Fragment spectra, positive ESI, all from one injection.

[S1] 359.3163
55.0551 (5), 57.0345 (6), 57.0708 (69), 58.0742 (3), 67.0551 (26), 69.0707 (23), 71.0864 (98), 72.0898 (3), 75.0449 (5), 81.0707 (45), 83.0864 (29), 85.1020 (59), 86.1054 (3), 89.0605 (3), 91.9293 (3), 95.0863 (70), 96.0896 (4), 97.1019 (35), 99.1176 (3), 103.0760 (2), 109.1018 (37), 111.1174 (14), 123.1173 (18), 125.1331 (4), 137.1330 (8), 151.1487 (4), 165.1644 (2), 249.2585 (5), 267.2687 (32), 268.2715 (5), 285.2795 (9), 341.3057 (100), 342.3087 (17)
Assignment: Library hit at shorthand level: MG 18:0 | C21H42O4 | [M+H]+. Class: monoacylglycerol. Retention time: 6.6 min.
Assigned peaks: 341.3057 = C21H41O3+ (loss of H2O) | 285.2795 = C18H37O2+ (loss of C3H6O2) | 267.2687 = C18H35O+ (loss of C3H8O3) | 249.2585 = C18H33+ (loss of C3H10O4) | 165.1644 = C12H21+ (loss of C9H22O4) | 151.1487 = C11H19+ | 137.1330 = C10H17+ | 125.1331 = C9H17+ | 123.1173 = C9H15+ | 111.1174 = C8H15+ | 109.1018 = C8H13+ | 103.0760 = C5H11O2+ | 99.1176 = C7H15+ | 97.1019 = C7H13+ | 95.0863 = C7H11+ | 85.1020 = C6H13+ | 83.0864 = C6H11+ | 81.0707 = C6H9+ | 75.0449 = C3H7O2+ | 71.0864 = C5H11+ | 69.0707 = C5H9+ | 67.0551 = C5H7+ | 57.0708 = C4H9+ | 57.0345 = C3H5O+ | 55.0551 = C4H7+

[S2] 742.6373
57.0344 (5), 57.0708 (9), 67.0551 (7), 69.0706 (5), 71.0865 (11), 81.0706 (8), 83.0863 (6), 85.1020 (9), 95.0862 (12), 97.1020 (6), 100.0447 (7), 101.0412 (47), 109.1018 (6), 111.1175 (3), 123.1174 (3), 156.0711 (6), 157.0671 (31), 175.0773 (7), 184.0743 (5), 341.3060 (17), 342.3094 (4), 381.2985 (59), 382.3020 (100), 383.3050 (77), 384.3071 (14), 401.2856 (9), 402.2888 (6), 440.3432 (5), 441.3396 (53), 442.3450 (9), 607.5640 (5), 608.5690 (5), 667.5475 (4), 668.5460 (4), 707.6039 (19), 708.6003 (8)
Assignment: Level 4: C47H84NO5+. Retention time: 6.6 min.
Assigned peaks: 708.6003 = C46H78NO4+ (loss of CH6O) | 707.6039 = C47H79O4+ (loss of H2O + NH3) | 608.5690 = C38H74NO4+ (loss of C9H10O) | 441.3396 = C29H45O3+ | 440.3432 = C25H46NO5+ | 401.2856 = C29H37O+ | 341.3060 = C21H41O3+ | 175.0773 = C11H11O2+ | 109.1018 = C8H13+ | 97.1020 = C7H13+ | 95.0862 = C7H11+ | 85.1020 = C6H13+ | 83.0863 = C6H11+ | 81.0706 = C6H9+ | 71.0865 = C5H11+ | 69.0706 = C5H9+ | 67.0551 = C5H7+ | 57.0708 = C4H9+ | 57.0344 = C3H5O+

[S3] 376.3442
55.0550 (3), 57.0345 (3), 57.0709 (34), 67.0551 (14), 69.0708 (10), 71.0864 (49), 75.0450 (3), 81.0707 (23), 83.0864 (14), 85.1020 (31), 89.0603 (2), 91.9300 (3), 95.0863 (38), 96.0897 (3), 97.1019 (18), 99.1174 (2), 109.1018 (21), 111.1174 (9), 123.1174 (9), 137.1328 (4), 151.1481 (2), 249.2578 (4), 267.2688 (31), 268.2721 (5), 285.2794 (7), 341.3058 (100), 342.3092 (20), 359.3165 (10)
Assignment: C21H42O4, [M+NH4]+: MG 18:0 or an isomer (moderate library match). Compound class: monoacylglycerol. Retention time: 6.6 min.
Assigned peaks: 341.3058 = C21H41O3+ (loss of H2O + NH3) | 285.2794 = C18H37O2+ (loss of C3H9NO2) | 267.2688 = C18H35O+ (loss of C3H11NO3) | 249.2578 = C18H33+ (loss of C3H13NO4) | 151.1481 = C11H19+ | 137.1328 = C10H17+ | 123.1174 = C9H15+ | 111.1174 = C8H15+ | 109.1018 = C8H13+ | 99.1174 = C7H15+ | 97.1019 = C7H13+ | 95.0863 = C7H11+ | 85.1020 = C6H13+ | 83.0864 = C6H11+ | 81.0707 = C6H9+ | 75.0450 = C3H7O2+ | 71.0864 = C5H11+

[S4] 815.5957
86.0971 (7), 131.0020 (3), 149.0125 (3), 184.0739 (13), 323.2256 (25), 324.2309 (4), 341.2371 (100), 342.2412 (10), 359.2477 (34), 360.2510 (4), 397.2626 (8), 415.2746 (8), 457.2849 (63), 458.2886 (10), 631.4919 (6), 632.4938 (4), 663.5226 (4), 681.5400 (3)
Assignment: Unassigned. Retention time: 6.7 min.

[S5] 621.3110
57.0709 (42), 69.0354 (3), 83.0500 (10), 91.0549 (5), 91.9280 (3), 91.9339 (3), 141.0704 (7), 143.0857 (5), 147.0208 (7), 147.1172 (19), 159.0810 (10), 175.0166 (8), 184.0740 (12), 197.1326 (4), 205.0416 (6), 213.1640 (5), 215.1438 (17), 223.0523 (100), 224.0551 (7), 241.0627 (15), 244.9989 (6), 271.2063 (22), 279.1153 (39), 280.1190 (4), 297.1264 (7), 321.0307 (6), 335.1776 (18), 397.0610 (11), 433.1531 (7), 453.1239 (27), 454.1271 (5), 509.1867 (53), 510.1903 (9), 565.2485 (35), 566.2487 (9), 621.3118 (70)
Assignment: Composition C33H51O7P2+; not identified further. Retention time: 6.7 min.
Assigned peaks: 621.3118 = C33H51O7P2+ precursor | 565.2485 = C29H43O7P2+ (loss of C4H8) | 509.1867 = C25H35O7P2+ (loss of C8H16) | 453.1239 = C21H27O7P2+ (loss of C12H24) | 397.0610 = C17H19O7P2+ | 297.1264 = C15H22O4P+ | 271.2063 = C19H27O+ | 244.9989 = C5H11O7P2+ | 241.0627 = C11H14O4P+ | 215.1438 = C15H19O+ | 213.1640 = C16H21+ | 184.0740 = C9H12O4+• | 175.0166 = C6H8O4P+ | 159.0810 = C11H11O+ | 147.1172 = C11H15+ | 147.0208 = C5H8O3P+ | 143.0857 = C11H11+ | 141.0704 = C11H9+ | 91.0549 = C7H7+ | 83.0500 = C5H7O+ | 57.0709 = C4H9+

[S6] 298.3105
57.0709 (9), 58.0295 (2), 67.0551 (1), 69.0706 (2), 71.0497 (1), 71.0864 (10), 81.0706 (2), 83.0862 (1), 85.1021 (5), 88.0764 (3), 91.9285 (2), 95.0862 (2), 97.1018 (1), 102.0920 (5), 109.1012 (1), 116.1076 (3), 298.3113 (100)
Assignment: Ion C19H40NO+, likely [M+H]+ of C19H39NO; structure open. Class: Fatty Acyls. Retention time: 6.7 min.
Assigned peaks: 298.3113 = C19H40NO+ precursor | 116.1076 = C6H14NO+ (loss of C13H26) | 109.1012 = C8H13+ (loss of C11H27NO) | 102.0920 = C5H12NO+ (loss of C14H28) | 97.1018 = C7H13+ | 95.0862 = C7H11+ | 88.0764 = C4H10NO+ | 85.1021 = C6H13+ | 83.0862 = C6H11+ | 81.0706 = C6H9+ | 71.0864 = C5H11+ | 71.0497 = C4H7O+ | 69.0706 = C5H9+ | 67.0551 = C5H7+ | 58.0295 = C2H4NO+ | 57.0709 = C4H9+
Candidates for C19H39NO [M+H]+, with the chance of each: N-methyloctadecanamide, CCCCCCCCCCCCCCCCCC(=O)NC, p=0.49 | nonadecanamide, CCCCCCCCCCCCCCCCCCC(N)=O, p=0.07 | other, p=0.44

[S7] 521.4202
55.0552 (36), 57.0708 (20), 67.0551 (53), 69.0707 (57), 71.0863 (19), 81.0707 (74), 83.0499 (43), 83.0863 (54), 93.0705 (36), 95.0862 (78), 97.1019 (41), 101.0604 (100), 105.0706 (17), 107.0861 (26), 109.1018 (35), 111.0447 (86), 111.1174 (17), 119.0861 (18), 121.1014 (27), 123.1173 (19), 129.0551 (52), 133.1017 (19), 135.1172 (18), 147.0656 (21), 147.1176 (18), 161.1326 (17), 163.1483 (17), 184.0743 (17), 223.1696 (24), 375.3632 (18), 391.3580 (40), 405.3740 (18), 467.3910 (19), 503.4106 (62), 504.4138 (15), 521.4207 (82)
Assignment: Precursor ion composition C32H57O5+; no structure assigned. Retention time: 6.8 min.
Assigned peaks: 521.4207 = C32H57O5+ precursor | 503.4106 = C32H55O4+ (loss of H2O) | 467.3910 = C32H51O2+ (loss of 3 H2O) | 405.3740 = C27H49O2+ (loss of C5H8O3) | 391.3580 = C26H47O2+ (loss of C6H10O3) | 375.3632 = C26H47O+ (loss of C6H10O4) | 223.1696 = C14H23O2+ | 184.0743 = C9H12O4+• | 163.1483 = C12H19+ | 161.1326 = C12H17+ | 147.1176 = C11H15+ | 147.0656 = C6H11O4+ | 135.1172 = C10H15+ | 133.1017 = C10H13+ | 129.0551 = C6H9O3+ | 123.1173 = C9H15+ | 121.1014 = C9H13+ | 119.0861 = C9H11+ | 111.1174 = C8H15+ | 111.0447 = C6H7O2+ | 109.1018 = C8H13+ | 107.0861 = C8H11+ | 105.0706 = C8H9+ | 101.0604 = C5H9O2+ | 97.1019 = C7H13+ | 95.0862 = C7H11+ | 93.0705 = C7H9+ | 83.0863 = C6H11+ | 83.0499 = C5H7O+ | 81.0707 = C6H9+ | 71.0863 = C5H11+ | 69.0707 = C5H9+ | 67.0551 = C5H7+ | 57.0708 = C4H9+ | 55.0552 = C4H7+

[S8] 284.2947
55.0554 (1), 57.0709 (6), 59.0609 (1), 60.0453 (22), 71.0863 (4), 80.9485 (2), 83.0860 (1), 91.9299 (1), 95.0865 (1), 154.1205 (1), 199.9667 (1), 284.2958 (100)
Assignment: Ion C18H38NO+, likely [M+H]+ of C18H37NO; structure open. Retention time: 6.8 min.
Assigned peaks: 284.2958 = C18H38NO+ precursor | 95.0865 = C7H11+ (loss of C11H27NO) | 83.0860 = C6H11+ | 71.0863 = C5H11+ | 60.0453 = C2H6NO+ | 57.0709 = C4H9+
Candidates for C18H37NO [M+H]+, with the chance of each: N-hexadecylacetamide, CCCCCCCCCCCCCCCCNC(C)=O, p=0.40 | other, p=0.60

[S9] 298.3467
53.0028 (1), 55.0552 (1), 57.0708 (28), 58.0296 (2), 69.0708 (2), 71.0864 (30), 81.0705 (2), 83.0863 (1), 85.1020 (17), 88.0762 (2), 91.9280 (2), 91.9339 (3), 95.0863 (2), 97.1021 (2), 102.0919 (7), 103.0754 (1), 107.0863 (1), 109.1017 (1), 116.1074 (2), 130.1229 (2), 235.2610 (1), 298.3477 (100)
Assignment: Composition C20H44N+; not identified further. Class: Organonitrogen compounds. Retention time: 6.8 min.
Assigned peaks: 298.3477 = C20H44N+ precursor | 97.1021 = C7H13+ | 85.1020 = C6H13+ | 83.0863 = C6H11+ | 71.0864 = C5H11+ | 69.0708 = C5H9+ | 57.0708 = C4H9+ | 55.0552 = C4H7+

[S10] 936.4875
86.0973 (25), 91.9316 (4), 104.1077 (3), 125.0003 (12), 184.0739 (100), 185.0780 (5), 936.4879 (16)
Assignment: Unknown. Retention time: 6.8 min.

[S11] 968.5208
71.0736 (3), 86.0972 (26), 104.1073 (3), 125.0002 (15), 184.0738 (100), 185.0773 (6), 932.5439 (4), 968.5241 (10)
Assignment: No annotation. Retention time: 7.0 min.

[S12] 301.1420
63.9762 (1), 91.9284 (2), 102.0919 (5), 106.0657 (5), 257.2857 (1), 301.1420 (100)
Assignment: No annotation. Retention time: 7.0 min.

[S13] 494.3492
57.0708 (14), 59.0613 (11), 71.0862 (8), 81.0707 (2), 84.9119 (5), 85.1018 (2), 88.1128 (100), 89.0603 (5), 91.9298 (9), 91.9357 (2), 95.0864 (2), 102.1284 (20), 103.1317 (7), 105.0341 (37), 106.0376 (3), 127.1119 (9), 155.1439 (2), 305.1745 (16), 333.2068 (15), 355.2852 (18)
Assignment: Composition C28H48NO6+; not identified further. Class: Glycerolipids. Retention time: 7.2 min.
Assigned peaks: 355.2852 = C21H39O4+ (loss of C7H9NO2) | 333.2068 = C20H29O4+ (loss of C8H19NO2) | 305.1745 = C18H25O4+ (loss of C10H23NO2) | 127.1119 = C8H15O+ | 105.0341 = C7H5O+ | 71.0862 = C5H11+ | 57.0708 = C4H9+

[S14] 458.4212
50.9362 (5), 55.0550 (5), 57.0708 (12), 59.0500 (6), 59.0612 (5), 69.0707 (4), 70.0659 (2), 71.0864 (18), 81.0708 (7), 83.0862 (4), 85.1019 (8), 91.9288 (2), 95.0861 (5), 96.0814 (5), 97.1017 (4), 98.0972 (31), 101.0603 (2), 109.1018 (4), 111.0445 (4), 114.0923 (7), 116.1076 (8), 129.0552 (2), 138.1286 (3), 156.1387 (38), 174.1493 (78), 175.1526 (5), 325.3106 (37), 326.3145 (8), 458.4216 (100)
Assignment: Composition C27H56NO4+; not identified further. Class: Fatty Acyls. Retention time: 7.3 min.
Assigned peaks: 458.4216 = C27H56NO4+ precursor | 325.3106 = C21H41O2+ (loss of C6H15NO2) | 174.1493 = C9H20NO2+ | 156.1387 = C9H18NO+ | 116.1076 = C6H14NO+ | 114.0923 = C6H12NO+ | 111.0445 = C6H7O2+ | 109.1018 = C8H13+ | 98.0972 = C6H12N+ | 97.1017 = C7H13+ | 96.0814 = C6H10N+ | 95.0861 = C7H11+ | 85.1019 = C6H13+ | 83.0862 = C6H11+ | 81.0708 = C6H9+ | 71.0864 = C5H11+ | 69.0707 = C5H9+ | 59.0500 = C3H7O+ | 57.0708 = C4H9+ | 55.0550 = C4H7+
Candidates for C27H55NO4 [M+H]+, with the chance of each: CCCCCCCCCCCCCCCCCC(=O)OC(C)CN(CC(C)O)CC(C)O (in silico), p=0.12 | other, p=0.88

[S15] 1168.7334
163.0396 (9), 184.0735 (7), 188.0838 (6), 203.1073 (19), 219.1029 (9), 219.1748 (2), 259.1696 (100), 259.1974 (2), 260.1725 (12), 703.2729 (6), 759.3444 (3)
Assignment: Unassigned. Retention time: 7.4 min.

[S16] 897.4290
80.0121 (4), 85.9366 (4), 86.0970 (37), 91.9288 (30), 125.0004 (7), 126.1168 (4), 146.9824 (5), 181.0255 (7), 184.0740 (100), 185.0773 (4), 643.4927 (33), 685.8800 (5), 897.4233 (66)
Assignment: Unassigned. Retention time: 7.5 min.

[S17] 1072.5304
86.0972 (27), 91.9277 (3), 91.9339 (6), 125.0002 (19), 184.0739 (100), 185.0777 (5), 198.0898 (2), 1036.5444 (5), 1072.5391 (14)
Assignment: Unknown. Retention time: 7.5 min.

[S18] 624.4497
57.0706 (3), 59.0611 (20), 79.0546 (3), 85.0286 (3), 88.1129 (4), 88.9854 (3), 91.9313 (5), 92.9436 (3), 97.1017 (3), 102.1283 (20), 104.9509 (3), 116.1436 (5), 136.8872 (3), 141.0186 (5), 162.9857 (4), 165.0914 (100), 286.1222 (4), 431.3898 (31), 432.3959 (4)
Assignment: Composition C35H62NO8+; not identified further. Class: Prenol lipids. Retention time: 7.5 min.
Assigned peaks: 431.3898 = C29H51O2+ (loss of C6H11NO6) | 165.0914 = C10H13O2+ | 141.0186 = C6H5O4+

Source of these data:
Organism: Homo sapiens
Mass spectrometer: Q-Exactive
Preparation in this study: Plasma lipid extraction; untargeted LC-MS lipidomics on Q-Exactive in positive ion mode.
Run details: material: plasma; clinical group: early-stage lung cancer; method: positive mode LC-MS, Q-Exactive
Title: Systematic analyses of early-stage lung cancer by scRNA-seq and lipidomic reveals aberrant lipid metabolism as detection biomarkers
